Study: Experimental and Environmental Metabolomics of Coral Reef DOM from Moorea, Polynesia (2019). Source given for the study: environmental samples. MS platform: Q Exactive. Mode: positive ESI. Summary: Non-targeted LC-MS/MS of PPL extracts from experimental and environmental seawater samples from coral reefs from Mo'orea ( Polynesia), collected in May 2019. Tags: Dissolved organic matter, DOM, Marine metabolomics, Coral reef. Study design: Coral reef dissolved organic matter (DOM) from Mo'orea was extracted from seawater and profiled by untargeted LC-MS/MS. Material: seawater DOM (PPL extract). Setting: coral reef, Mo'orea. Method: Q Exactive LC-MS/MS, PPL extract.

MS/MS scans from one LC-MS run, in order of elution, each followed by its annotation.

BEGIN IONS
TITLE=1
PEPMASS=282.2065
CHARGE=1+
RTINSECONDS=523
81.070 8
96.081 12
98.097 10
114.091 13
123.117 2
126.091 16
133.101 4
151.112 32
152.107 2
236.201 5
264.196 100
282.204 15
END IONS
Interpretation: Assigned ions: 264.196 C16H26NO2+, 151.112 C10H15O+. Composition C16H28NO3+; not identified further. Confidence 1.00.

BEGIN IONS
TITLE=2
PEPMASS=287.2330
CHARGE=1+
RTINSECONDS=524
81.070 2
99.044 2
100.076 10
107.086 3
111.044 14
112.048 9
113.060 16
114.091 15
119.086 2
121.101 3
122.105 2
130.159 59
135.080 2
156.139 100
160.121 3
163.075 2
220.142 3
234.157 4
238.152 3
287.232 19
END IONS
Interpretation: Fragments: 156.139 C9H18NO+, 130.159 C8H20N+, 113.060 C6H9O2+. Ion C15H31N2O3+, likely [M+H]+ of C15H30N2O3; structure open. Confidence 0.99.

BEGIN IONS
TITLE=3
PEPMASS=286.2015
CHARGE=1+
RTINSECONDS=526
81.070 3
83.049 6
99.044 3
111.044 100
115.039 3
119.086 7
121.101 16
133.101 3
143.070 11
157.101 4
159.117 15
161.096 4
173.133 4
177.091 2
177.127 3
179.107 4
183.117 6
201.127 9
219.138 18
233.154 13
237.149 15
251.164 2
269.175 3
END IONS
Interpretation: Assigned ions: 237.149 C14H21O3+, 219.138 C14H19O2+, 159.117 C12H15+, 111.044 C6H7O2+. Composition C15H28NO4+; not identified further. Confidence 1.00.

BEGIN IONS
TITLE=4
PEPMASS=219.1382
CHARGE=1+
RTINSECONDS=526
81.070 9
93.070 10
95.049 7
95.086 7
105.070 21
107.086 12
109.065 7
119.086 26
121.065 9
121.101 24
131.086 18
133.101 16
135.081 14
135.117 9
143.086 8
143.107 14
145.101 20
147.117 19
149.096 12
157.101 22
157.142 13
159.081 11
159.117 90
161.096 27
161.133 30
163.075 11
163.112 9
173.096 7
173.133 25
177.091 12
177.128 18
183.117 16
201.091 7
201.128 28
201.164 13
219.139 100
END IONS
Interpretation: Fragment formulas: 201.128 C14H17O+, 161.133 C12H17+, 161.096 C11H13O+, 159.117 C12H15+. Composition C14H19O2+; not identified further. Confidence 1.00. Possibly an in-source product of 3.

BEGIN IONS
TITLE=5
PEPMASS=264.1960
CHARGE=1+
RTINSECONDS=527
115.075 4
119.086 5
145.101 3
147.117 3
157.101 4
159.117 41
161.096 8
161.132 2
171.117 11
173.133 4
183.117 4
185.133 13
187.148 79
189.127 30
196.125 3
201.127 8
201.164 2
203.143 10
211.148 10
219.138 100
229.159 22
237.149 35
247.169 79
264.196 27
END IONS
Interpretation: Assigned ions: 247.169 C16H23O2+, 219.138 C14H19O2+, 187.148 C14H19+, 159.117 C12H15+. Composition C16H26NO2+; not identified further. Confidence 1.00.

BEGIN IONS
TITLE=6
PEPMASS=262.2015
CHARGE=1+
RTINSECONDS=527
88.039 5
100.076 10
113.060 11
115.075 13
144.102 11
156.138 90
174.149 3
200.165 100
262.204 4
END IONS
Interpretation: Assigned ions: 200.165 C11H22NO2+, 156.138 C9H18NO+. Composition C13H28NO4+; not identified further. Class: Carboxylic acids and derivatives. Confidence 0.99.

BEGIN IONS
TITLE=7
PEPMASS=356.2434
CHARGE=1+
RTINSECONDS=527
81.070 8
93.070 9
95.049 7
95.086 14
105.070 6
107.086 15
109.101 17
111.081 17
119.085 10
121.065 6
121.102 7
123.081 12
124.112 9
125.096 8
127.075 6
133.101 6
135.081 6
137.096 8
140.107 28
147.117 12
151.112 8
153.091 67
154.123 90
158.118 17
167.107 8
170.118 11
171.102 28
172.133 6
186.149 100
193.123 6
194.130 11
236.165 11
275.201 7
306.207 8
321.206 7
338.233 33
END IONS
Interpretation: Fragments: 338.233 C19H32NO4+, 186.149 C10H20NO2+, 171.102 C9H15O3+, 154.123 C9H16NO+, 153.091 C9H13O2+, 140.107 C8H14NO+. Ion C19H34NO5+, likely [M+H]+ of C19H33NO5; structure open. Confidence 0.87.

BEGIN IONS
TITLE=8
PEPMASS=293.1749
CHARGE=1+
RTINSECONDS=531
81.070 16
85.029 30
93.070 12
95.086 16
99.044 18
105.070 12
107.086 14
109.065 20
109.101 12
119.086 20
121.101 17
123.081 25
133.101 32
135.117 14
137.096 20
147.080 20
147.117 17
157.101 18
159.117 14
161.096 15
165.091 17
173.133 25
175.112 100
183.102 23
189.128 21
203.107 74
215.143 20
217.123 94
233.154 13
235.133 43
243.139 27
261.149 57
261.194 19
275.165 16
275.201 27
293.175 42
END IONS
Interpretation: Main product ions: 217.123 C14H17O2+, 203.107 C13H15O2+, 175.112 C12H15O+. Composition C17H25O4+; not identified further. Confidence 1.00.

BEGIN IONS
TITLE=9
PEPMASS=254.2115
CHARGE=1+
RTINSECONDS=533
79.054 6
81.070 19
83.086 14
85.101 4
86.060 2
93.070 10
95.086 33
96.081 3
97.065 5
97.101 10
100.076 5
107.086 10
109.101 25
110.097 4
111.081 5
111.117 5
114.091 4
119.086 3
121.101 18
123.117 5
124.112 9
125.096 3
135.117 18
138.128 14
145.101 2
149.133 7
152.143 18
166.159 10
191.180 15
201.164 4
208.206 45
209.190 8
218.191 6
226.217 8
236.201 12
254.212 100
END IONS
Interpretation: Composition C15H28NO2+; not identified further. Confidence 0.99.

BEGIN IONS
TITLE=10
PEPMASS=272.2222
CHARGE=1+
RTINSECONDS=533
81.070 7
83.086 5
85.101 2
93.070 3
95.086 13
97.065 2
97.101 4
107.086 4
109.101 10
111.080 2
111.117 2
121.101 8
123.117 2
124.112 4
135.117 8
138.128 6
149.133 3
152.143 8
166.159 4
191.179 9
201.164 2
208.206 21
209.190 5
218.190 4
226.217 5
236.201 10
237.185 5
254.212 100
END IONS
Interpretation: Fragment formulas: 254.212 C15H28NO2+, 208.206 C14H26N+. Ion C15H30NO3+, likely [M+H]+ of C15H29NO3; structure open. Confidence 0.98.
Structure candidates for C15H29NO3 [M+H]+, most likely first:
  15-amino-15-oxopentadecanoic acid, NC(=O)CCCCCCCCCCCCCC(=O)O (in silico) (16%)
  something else (84%)

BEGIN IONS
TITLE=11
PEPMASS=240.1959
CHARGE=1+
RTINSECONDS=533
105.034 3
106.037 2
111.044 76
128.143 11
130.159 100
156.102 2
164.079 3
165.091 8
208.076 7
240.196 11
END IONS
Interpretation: Peaks explained: 130.159 C8H20N+, 128.143 C8H18N+, 111.044 C6H7O2+. Ion C14H26NO2+, likely [M+H]+ of C14H25NO2; structure open. Confidence 0.91.
Structure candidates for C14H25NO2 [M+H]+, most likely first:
  [5-[(octylamino)methyl]furan-2-yl]methanol, CCCCCCCCNCc1ccc(CO)o1 (45%)
  [5-[(dibutylamino)methyl]furan-2-yl]methanol, CCCCN(CCCC)Cc1ccc(CO)o1 (24%)
  [5-[[bis(2-methylpropyl)amino]methyl]furan-2-yl]methanol, CC(C)CN(Cc1ccc(CO)o1)CC(C)C (4%)
  something else (27%)

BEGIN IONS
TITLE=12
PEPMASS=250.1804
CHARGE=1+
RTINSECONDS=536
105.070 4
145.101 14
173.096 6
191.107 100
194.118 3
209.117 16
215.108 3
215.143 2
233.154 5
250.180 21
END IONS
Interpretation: Assigned ions: 191.107 C12H15O2+, 145.101 C11H13+. Composition C15H24NO2+; not identified further. Confidence 1.00.

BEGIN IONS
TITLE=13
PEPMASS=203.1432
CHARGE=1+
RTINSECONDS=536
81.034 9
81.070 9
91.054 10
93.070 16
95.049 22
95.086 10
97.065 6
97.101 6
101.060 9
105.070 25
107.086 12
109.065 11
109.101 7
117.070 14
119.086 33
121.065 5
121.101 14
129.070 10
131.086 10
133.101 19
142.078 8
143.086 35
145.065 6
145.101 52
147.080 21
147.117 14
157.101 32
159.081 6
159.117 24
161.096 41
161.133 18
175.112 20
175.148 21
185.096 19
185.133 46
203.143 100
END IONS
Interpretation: Fragments: 185.133 C14H17+, 161.096 C11H13O+, 157.101 C12H13+, 145.101 C11H13+, 143.086 C11H11+, 119.086 C9H11+. Composition C14H19O+; not identified further. Confidence 1.00.

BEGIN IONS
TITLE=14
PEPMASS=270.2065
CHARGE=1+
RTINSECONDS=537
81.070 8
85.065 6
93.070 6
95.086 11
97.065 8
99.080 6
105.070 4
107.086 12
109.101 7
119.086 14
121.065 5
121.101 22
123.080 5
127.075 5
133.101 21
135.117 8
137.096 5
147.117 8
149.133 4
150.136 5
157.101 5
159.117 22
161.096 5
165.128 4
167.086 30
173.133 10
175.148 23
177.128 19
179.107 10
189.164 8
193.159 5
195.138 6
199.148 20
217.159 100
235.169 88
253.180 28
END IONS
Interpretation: Main product ions: 253.180 C15H25O3+, 235.169 C15H23O2+, 217.159 C15H21O+, 175.148 C13H19+, 159.117 C12H15+, 133.101 C10H13+. Ion C15H28NO3+, likely [M+NH4]+ of C15H24O3; structure open. Confidence 0.99.

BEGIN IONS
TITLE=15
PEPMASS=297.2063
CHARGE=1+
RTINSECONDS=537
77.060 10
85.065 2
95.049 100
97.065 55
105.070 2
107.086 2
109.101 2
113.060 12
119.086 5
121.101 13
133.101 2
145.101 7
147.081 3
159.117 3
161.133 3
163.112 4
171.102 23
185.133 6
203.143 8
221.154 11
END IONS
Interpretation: Main product ions: 221.154 C14H21O2+, 171.102 C9H15O3+, 113.060 C6H9O2+, 97.065 C6H9O+, 95.049 C6H7O+, 77.060 C3H9O2+. Composition C17H29O4+; not identified further. Confidence 0.91.

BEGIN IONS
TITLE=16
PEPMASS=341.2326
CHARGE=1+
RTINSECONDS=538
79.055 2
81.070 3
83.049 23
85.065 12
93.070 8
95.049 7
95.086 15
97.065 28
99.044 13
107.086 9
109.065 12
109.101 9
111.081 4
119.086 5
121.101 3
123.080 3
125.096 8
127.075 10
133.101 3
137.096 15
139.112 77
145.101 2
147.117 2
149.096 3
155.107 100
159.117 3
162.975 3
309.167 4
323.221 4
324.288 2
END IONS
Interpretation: Fragment formulas: 155.107 C9H15O2+, 139.112 C9H15O+, 137.096 C9H13O+, 97.065 C6H9O+, 95.086 C7H11+, 83.049 C5H7O+. Composition C19H33O5+; not identified further. Confidence 0.91.

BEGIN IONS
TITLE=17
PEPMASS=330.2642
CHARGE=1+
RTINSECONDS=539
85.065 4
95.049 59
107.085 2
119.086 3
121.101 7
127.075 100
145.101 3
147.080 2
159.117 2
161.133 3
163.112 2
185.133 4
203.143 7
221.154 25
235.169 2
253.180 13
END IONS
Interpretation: Main product ions: 127.075 C7H11O2+, 95.049 C6H7O+. Ion C18H36NO4+, likely [M+NH4]+ of C18H32O4; structure open. Confidence 0.90.

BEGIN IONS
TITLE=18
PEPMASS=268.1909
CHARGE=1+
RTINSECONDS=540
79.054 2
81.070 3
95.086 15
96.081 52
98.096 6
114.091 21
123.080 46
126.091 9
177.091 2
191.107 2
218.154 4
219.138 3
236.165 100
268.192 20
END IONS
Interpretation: Assigned ions: 236.165 C14H22NO2+, 96.081 C6H10N+. Composition C15H26NO3+; not identified further. Confidence 1.00.
